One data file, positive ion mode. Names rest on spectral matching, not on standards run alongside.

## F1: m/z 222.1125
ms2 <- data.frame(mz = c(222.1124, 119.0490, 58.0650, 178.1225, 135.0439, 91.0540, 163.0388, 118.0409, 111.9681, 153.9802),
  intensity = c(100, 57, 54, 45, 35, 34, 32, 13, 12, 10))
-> The ion is C12H16NO3+. RT 230 s.

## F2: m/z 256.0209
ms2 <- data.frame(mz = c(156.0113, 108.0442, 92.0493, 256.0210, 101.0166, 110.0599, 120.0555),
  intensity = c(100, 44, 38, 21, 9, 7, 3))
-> [M+H]+ of Sulfathiazole (C9H9N3O2S2); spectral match. Nc1ccc(S(=O)(=O)Nc2nccs2)cc1. RT 234 s.

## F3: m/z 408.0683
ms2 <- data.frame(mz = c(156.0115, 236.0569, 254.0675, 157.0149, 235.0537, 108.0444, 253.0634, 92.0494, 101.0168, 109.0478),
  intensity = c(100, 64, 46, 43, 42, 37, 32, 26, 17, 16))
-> The ion is C17H18N3O5S2+. Another ion of the same compound would help confirm this. RT 236 s.

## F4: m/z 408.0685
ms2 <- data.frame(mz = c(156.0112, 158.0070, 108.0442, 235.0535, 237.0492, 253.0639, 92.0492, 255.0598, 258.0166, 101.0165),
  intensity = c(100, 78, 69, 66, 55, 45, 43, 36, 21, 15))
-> The ion is C17H18N3O5S2+. Another ion of the same compound would help confirm this. RT 237 s.

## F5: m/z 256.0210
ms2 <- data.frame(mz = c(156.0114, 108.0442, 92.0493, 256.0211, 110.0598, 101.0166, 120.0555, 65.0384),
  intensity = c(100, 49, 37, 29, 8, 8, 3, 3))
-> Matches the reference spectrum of Sulfathiazole. Formula C9H9N3O2S2, ion [M+H]+, structure Nc1ccc(S(=O)(=O)Nc2nccs2)cc1. Regioisomers cannot be ruled out by MS2. Compound class: Benzenoids / Benzene and substituted derivatives. RT 240 s.

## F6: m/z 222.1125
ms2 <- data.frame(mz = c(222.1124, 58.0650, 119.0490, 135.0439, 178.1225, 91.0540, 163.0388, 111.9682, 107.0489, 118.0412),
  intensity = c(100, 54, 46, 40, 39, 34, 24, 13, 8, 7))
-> The ion is C12H16NO3+. RT 240 s.

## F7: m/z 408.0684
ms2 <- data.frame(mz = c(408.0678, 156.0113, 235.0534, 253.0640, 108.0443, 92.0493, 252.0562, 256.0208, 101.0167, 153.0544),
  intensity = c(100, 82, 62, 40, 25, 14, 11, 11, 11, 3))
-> Ion formula probably C17H18N3O5S2+. Likely class: Benzene and substituted derivatives. RT 242 s.

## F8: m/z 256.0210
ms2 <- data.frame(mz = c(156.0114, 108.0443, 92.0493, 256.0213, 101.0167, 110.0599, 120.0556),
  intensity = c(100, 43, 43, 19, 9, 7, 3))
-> [M+H]+ of Sulfathiazole (C9H9N3O2S2); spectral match. c1cc(N)ccc1S(=O)(=O)Nc1nccs1 Isomers are not excluded. Class: Benzenoids > Benzene and substituted derivatives. RT 246 s.

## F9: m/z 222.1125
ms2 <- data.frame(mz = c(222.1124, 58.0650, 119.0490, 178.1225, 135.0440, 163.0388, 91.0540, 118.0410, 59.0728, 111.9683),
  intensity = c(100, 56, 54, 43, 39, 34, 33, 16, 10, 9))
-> The ion is C12H16NO3+. RT 247 s.

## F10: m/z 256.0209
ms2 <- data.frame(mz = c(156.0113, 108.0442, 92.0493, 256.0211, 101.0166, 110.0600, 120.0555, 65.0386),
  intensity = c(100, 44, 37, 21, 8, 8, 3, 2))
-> Neutral formula C9H9N3O2S2 ([M+H]+); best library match Sulfathiazole, SMILES Nc1ccc(S(=O)(=O)Nc2nccs2)cc1. Isomers are not excluded. Compound class: Benzenoids > Benzene and substituted derivatives. RT 251 s.

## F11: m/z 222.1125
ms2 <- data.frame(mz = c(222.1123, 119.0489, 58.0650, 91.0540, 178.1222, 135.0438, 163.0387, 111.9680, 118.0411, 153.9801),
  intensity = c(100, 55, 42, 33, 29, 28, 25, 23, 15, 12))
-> The ion is C12H16NO3+. RT 254 s.

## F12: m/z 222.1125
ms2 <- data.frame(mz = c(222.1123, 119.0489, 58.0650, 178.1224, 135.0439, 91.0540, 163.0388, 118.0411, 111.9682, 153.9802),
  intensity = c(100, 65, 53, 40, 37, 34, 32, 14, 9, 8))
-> The ion is C12H16NO3+. RT 260 s.

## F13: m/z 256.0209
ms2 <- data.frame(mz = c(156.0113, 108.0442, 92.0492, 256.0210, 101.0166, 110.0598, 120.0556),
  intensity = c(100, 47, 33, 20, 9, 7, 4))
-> [M+H]+, C9H9N3O2S2, Nc1ccc(S(=O)(=O)Nc2nccs2)cc1, Sulfathiazole [level 2] Isomers are not excluded. RT 263 s.

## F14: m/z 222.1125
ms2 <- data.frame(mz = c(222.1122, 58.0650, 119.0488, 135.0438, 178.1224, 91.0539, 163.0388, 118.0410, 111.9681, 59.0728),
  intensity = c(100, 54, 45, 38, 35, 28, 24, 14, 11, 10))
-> The ion is C12H16NO3+. RT 267 s.

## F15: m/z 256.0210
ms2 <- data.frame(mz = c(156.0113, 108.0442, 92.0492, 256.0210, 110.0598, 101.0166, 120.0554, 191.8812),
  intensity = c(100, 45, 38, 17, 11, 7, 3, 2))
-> Neutral formula C9H9N3O2S2 ([M+H]+); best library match Sulfathiazole, SMILES Nc1ccc(S(=O)(=O)Nc2nccs2)cc1. RT 268 s.

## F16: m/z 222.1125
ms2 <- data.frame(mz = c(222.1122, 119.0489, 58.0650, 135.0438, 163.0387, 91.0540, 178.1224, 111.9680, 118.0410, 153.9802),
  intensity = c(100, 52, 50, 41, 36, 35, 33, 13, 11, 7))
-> The ion is C12H16NO3+. RT 273 s.

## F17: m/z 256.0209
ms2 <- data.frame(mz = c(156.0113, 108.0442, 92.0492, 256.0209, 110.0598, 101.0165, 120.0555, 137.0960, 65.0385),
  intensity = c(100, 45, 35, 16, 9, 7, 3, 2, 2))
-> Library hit: Sulfathiazole; C9H9N3O2S2; [M+H]+; Nc1ccc(S(=O)(=O)Nc2nccs2)cc1. Belongs to Benzene and substituted derivatives. RT 274 s.

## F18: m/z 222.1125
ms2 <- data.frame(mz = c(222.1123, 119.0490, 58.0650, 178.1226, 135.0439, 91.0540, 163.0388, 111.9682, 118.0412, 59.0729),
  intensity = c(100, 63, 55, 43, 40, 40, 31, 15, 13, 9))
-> The ion is C12H16NO3+. RT 280 s.

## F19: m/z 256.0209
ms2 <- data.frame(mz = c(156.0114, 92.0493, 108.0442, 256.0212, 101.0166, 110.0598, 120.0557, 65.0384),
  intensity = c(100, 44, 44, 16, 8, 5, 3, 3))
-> Putatively Sulfathiazole (C9H9N3O2S2, [M+H]+): Nc1ccc(S(=O)(=O)Nc2nccs2)cc1 Isomers are not excluded. RT 280 s.

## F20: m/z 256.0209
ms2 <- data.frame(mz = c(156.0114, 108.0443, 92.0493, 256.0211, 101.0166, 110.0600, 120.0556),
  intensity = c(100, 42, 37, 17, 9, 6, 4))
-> [M+H]+ of Sulfathiazole (C9H9N3O2S2); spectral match. Nc1ccc(S(=O)(=O)Nc2nccs2)cc1 No standard was run, so an isomer is possible. RT 287 s.

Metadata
MS platform: Orbitrap Fusion Lumos
Run type: pooled QC
Method: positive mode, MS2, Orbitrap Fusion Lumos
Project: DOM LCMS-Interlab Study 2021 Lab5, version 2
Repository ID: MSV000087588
